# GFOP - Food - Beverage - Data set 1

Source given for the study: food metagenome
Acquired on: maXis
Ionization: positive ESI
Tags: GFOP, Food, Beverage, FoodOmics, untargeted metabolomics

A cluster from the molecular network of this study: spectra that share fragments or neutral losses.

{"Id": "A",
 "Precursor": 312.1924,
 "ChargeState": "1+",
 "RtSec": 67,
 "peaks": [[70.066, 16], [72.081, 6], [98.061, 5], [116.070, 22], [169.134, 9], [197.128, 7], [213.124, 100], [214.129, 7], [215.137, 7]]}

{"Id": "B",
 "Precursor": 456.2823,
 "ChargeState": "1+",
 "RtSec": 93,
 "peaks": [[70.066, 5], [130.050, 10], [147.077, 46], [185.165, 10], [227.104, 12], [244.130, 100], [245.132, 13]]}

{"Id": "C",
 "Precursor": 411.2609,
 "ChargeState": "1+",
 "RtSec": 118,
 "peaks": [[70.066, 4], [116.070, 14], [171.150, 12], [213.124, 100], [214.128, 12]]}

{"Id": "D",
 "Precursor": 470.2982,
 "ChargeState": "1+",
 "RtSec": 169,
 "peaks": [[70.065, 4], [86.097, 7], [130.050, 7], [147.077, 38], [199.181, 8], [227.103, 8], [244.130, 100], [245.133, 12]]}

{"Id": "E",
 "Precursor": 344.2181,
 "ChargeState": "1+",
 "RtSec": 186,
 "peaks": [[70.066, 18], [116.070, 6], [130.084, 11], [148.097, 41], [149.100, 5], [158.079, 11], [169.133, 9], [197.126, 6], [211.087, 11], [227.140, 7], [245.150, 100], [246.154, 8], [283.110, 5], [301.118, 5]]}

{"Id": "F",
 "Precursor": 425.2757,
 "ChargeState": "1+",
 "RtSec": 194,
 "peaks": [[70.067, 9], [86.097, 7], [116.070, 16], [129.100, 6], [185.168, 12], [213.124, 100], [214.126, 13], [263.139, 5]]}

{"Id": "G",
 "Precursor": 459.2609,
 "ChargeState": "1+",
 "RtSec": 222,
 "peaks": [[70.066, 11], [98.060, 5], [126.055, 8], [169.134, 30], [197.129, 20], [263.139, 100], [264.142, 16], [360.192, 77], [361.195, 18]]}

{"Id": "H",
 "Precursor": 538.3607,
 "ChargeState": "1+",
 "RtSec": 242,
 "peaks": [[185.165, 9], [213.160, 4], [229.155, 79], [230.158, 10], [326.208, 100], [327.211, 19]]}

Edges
A to F: +113.083, +C6H11NO
A to G: +147.068, +C9H9NO
A to E: +32.026, +CH4O
C to F: +14.015, +CH2
F to H: +113.085, +C6H11NO
B to H: +82.078, +C6H10
B to D: +14.016, +CH2

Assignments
A: Diagnostic: 70.066 pyrrolinium (proline/pyrrolidine immonium). Level 3: C15H25N3O4 | [M+H]+ | Val-pro-pro or isomer | CC(C)C(N)C(=O)N1CCCC1C(=O)N1CCCC1C(=O)O
F: C21H37N4O5+; most likely C21H36N4O5 as [M+H]+. No structure assigned.
G: C24H35N4O5+; most likely C24H34N4O5 as [M+H]+. No structure assigned. Likely class: Polypeptides.
E: Main product ions: 245.150 C11H21N2O4+, 148.097 C6H14NO3+, 70.066 C4H8N+. C16H30N3O5+; most likely C16H29N3O5 as [M+H]+. No structure assigned.
C: Main product ions: 213.124 C10H17N2O3+, 171.150 C9H19N2O+, 116.070 C5H10NO2+. C20H35N4O5+; most likely C20H34N4O5 as [M+H]+. No structure assigned.
H: Peaks explained: 326.208 C16H28N3O4+, 229.155 C11H21N2O3+, 213.160 C11H21N2O2+, 185.165 C10H21N2O+. C27H48N5O6+; most likely C27H47N5O6 as [M+H]+. No structure assigned. Likely class: Polypeptides.
B: Main product ions: 244.130 C10H18N3O4+, 227.104 C10H15N2O4+, 185.165 C10H21N2O+, 147.077 C5H11N2O3+. The ion is C21H38N5O6+.
D: The ion is C22H40N5O6+. Likely class: Polypeptides.
